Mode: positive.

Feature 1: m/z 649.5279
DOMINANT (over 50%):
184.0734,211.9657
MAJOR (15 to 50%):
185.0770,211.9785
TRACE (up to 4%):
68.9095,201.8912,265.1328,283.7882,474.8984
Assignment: SM 30:0;O2, C35H73N2O6P, [M+H]+; sphingomyelin by its class-specific fragments. RT = 255 s

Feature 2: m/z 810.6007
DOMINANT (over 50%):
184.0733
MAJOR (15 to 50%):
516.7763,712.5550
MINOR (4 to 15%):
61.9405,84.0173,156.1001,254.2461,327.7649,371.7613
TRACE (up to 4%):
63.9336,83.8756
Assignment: phosphatidylcholine; PC 38:4; C46H84NO8P; [M+H]+. Only the total of carbons and double bonds is known. RT = 430 s.
Peak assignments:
- 712.5550 = C45H77O4P+•

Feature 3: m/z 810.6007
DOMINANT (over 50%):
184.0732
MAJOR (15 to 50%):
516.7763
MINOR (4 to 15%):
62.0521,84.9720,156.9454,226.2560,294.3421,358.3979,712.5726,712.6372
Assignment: [M+H]+ of PC 38:4, C46H84NO8P (rule-based lipid annotation). RT = 433 s

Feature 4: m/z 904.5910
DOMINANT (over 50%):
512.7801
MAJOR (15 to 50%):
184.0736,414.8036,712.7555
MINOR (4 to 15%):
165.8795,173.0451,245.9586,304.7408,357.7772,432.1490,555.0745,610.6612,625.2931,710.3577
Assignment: Not annotated. RT = 443 s

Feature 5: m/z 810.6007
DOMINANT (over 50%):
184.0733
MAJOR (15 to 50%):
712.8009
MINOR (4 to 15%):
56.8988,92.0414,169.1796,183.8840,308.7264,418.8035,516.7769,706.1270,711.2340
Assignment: Level 3: PC 38:4 | C46H84NO8P | [M+H]+. RT = 448 s

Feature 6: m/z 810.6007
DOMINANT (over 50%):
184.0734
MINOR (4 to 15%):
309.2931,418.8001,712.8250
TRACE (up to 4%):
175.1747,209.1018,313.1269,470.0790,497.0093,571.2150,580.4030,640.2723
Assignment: [M+H]+ of PC 38:4, C46H84NO8P (rule-based lipid annotation). Only the total of carbons and double bonds is known. RT = 451 s

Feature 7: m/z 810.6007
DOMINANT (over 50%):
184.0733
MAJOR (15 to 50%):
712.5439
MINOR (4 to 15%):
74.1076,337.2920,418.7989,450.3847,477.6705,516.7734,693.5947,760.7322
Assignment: Fragments are those of a phosphatidylcholine. Mass fits PC 38:4, C46H84NO8P, as [M+H]+. Only the total of carbons and double bonds is known. RT = 454 s.
Peak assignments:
- 693.5947 = C43H82O4P+
- 712.5439 = C44H75NO4P+ loss of C2H10O4

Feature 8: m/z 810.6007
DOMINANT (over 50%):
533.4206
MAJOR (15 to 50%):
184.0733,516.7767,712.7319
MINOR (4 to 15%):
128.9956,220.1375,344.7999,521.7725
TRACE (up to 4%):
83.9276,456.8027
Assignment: Likely formula C46H84NO8P ([M+H]+, ion C46H85NO8P+). Likely class: Glycerophospholipids. Estimated probability 0.96. RT = 463 s.
Peak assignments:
- 128.9956 = CH6O5P+
- 533.4206 = C33H57O5+

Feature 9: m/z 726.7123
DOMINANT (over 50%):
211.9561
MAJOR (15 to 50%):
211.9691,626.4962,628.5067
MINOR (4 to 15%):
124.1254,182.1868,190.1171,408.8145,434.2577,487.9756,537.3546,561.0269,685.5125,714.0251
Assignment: No annotation. RT = 467 s

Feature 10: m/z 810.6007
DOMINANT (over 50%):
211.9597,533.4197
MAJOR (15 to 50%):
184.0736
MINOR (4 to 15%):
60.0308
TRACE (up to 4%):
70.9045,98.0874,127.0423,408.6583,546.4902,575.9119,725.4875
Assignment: Likely formula C46H84NO8P ([M+H]+, ion C46H85NO8P+). Likely class: Glycerophospholipids. Estimated probability 0.95. RT = 469 s.
Peak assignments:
- 533.4197 = C33H57O5+

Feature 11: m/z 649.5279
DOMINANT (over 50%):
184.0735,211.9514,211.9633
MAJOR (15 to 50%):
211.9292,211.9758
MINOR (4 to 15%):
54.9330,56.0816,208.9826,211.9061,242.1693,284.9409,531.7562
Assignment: Fragments are those of a sphingomyelin. Mass fits SM 30:0;O2, C35H73N2O6P, as [M+H]+. Sum composition; the individual chains are not resolved. RT = 470 s

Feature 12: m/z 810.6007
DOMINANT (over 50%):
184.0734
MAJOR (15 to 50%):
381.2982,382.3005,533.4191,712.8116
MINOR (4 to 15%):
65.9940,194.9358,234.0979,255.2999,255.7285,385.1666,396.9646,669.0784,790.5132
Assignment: Level 3: PC 38:4 | C46H84NO8P | [M+H]+. RT = 472 s.
Peak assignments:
- 533.4191 = C33H57O5+

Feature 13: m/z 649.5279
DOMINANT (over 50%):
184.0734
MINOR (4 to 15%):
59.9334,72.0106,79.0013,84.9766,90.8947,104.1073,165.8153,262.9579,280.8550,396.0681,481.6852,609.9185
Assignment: Level 3: SM 30:0;O2 | C35H73N2O6P | [M+H]+. Only the total of carbons and double bonds is known. RT = 473 s.
Peak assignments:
- 104.1073 = C5H14NO+

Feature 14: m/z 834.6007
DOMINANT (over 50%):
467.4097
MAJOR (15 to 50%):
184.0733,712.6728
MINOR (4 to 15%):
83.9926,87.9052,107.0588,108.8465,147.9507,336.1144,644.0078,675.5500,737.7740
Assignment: Likely formula C48H84NO8P ([M+H]+, ion C48H85NO8P+). Likely class: Glycerophospholipids. Estimated probability 0.97. RT = 474 s.
Peak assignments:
- 467.4097 = C29H55O4+

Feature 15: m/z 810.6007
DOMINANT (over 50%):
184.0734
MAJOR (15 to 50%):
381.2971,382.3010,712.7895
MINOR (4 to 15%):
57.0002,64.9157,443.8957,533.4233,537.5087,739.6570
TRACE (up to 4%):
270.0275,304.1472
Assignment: phosphatidylcholine; PC 38:4; C46H84NO8P; [M+H]+. Sum composition; the individual chains are not resolved. RT = 475 s

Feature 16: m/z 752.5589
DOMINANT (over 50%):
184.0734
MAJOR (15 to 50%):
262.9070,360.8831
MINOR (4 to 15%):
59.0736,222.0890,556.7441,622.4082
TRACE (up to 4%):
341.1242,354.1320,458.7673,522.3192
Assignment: Ion formula probably C43H79NO7P+. Estimated probability 0.79. RT = 510 s.
Peak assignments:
- 222.0890 = C8H17NO4P+

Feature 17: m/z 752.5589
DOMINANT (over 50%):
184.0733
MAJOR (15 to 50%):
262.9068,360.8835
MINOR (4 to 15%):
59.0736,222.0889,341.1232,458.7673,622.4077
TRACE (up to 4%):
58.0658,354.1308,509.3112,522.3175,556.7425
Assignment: Ion formula probably C43H79NO7P+. Estimated probability 0.79. RT = 513 s.
Peak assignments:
- 222.0889 = C8H17NO4P+

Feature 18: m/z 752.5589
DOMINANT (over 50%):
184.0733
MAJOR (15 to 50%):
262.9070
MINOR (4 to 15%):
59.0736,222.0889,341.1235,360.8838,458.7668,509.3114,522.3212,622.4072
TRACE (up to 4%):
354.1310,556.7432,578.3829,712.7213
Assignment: Ion formula probably C43H79NO7P+. Estimated probability 0.79. RT = 519 s.
Peak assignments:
- 222.0889 = C8H17NO4P+

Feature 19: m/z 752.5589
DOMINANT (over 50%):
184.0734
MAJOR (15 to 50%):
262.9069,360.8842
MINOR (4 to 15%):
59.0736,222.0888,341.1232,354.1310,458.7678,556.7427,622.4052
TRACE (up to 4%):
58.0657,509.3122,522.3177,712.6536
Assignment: Ion formula probably C43H79NO7P+. Estimated probability 0.79. RT = 522 s.
Peak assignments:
- 222.0888 = C8H17NO4P+

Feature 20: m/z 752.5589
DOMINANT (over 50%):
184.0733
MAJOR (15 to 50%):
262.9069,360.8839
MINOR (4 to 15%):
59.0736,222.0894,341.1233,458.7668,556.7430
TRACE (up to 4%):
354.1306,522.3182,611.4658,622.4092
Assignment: Ion formula probably C43H79NO7P+. Estimated probability 0.79. RT = 525 s.
Peak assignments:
- 222.0894 = C8H17NO4P+

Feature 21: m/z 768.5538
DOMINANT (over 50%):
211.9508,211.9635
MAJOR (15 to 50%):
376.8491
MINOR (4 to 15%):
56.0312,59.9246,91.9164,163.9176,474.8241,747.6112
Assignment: No confident match or formula. RT = 526 s

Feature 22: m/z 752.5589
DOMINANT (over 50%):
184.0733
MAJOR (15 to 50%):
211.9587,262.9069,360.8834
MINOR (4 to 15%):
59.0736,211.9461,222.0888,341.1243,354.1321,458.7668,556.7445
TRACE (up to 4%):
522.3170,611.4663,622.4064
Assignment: Ion formula probably C43H79NO7P+. Estimated probability 0.79. RT = 528 s.
Peak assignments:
- 222.0888 = C8H17NO4P+

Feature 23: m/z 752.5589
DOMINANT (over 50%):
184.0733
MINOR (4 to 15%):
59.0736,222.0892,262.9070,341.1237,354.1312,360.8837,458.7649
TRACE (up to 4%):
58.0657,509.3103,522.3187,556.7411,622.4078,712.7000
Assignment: Ion formula probably C43H79NO7P+. Estimated probability 0.79. RT = 531 s.
Peak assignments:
- 222.0892 = C8H17NO4P+

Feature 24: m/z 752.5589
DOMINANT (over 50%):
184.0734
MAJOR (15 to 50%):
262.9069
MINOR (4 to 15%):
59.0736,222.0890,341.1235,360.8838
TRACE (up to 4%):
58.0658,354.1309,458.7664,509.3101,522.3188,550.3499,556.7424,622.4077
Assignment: Ion formula probably C43H79NO7P+. Estimated probability 0.79. RT = 534 s.
Peak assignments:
- 222.0890 = C8H17NO4P+

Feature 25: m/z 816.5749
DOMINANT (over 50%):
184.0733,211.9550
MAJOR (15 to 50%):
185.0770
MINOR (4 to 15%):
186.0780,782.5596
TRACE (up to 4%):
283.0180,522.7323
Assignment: [M+H]+ of PS 38:2, C44H82NO10P. Estimated probability 0.91. RT = 535 s

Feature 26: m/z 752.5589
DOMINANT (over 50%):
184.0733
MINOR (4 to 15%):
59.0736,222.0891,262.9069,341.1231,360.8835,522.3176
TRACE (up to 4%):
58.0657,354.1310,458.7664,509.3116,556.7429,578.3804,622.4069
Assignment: Ion formula probably C43H79NO7P+. Estimated probability 0.79. RT = 537 s.
Peak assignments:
- 222.0891 = C8H17NO4P+

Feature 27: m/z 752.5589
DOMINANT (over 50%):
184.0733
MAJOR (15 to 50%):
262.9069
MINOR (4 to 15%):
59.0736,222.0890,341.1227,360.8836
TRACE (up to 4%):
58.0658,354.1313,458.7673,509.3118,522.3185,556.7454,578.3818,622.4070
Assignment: Ion formula probably C43H79NO7P+. Estimated probability 0.79. RT = 540 s.
Peak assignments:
- 222.0890 = C8H17NO4P+

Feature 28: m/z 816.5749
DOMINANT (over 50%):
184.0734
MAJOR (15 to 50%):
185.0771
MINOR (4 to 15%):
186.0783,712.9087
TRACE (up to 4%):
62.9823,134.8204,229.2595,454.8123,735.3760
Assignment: [M+H]+ of PS 38:2, C44H82NO10P. Estimated probability 0.94. RT = 541 s

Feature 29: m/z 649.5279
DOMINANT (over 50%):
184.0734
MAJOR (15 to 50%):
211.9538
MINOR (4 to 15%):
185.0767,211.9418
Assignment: SM 30:0;O2, C35H73N2O6P, [M+H]+; sphingomyelin by its class-specific fragments. Only the total of carbons and double bonds is known. RT = 542 s

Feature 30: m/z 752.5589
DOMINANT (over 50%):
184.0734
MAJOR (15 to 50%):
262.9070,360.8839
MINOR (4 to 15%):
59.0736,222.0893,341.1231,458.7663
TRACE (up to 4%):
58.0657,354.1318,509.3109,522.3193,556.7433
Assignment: Ion formula probably C43H79NO7P+. Estimated probability 0.79. RT = 543 s.
Peak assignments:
- 222.0893 = C8H17NO4P+

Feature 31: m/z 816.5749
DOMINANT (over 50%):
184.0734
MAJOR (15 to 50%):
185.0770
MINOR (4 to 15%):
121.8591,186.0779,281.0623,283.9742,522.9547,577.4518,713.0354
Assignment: [M+H]+ of PS 38:2, C44H82NO10P. Estimated probability 0.93. RT = 544 s

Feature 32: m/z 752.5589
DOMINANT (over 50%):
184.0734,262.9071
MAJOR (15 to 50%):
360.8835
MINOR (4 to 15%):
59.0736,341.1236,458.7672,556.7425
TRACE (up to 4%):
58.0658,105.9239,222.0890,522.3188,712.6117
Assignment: Ion formula probably C43H79NO7P+. Estimated probability 0.79. RT = 546 s

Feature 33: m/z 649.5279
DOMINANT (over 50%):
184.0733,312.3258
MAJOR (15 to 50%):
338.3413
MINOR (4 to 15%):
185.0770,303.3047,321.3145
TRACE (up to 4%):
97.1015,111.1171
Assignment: Lipid: SM 30:0;O2 (C35H73N2O6P, [M+H]+). RT = 557 s.
Peak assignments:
- 303.3047 = C22H39+
- 312.3258 = C20H42NO+
- 321.3145 = C22H41O+
- 338.3413 = C22H44NO+

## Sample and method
Species: Saccharomyces cerevisiae
Instrument: Q Exactive
This injection: method: LC-MS PRM, Q Exactive HF, C18 reverse phase; material: yeast lipid extract spiked with target lipid standards
Data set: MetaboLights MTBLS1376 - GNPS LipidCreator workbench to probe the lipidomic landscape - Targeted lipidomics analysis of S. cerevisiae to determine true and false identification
Tags: GNPS Metabolomics MetaboLights
